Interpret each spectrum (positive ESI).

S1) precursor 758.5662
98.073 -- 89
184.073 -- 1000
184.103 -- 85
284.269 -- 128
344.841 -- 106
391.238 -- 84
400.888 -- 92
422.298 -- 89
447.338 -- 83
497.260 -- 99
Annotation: PC 34:2, C42H80NO8P, [M+H]+; phosphatidylcholine by its class-specific fragments. Retention time: 527 s.
Assigned peaks: 391.238 = C23H36O3P+; 184.073 = C5H15NO4P+

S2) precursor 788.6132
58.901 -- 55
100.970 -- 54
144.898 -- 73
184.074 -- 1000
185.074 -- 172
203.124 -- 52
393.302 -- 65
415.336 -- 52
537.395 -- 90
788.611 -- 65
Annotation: [M+H]+ of PC 36:1, C44H86NO8P (rule-based lipid annotation). Only the total of carbons and double bonds is known. Retention time: 563 s.
Assigned peaks: 788.611 = precursor; 537.395 = C28H58O7P+; 184.074 = C5H15NO4P+

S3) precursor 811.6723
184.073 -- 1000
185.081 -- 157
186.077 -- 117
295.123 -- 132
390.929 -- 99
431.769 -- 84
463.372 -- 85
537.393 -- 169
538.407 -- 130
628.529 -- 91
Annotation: [M+H]+ of SM 42:3;O2, C47H91N2O6P (rule-based lipid annotation). Only the total of carbons and double bonds is known. Retention time: 570 s.
Assigned peaks: 537.393 = C31H56NO4P+•; 184.073 = C5H15NO4P+

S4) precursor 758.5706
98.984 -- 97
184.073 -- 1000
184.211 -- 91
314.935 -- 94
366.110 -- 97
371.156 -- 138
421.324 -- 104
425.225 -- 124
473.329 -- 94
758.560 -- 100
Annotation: phosphatidylcholine; PC 34:2; C42H80NO8P; [M+H]+. Only the total of carbons and double bonds is known. Retention time: 499 s.
Assigned peaks: 184.073 = C5H15NO4P+; 98.984 = H4O4P+

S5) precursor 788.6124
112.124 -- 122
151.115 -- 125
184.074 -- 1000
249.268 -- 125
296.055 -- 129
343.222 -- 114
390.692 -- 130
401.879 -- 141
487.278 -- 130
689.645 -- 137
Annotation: phosphatidylcholine; PC 36:1; C44H86NO8P; [M+H]+. Sum composition; the individual chains are not resolved. Retention time: 516 s.
Assigned peaks: 184.074 = C5H15NO4P+

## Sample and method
Organism: Mus musculus
Instrument: maXis
Study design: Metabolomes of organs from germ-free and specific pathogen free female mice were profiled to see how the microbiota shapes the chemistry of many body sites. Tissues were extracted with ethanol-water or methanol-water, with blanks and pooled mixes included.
Genotype: germ free
Health: healthy
Sex: female
Extract: ethanol-water (9:1)
Method: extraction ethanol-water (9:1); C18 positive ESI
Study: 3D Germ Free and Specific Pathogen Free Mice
Keywords: mouse
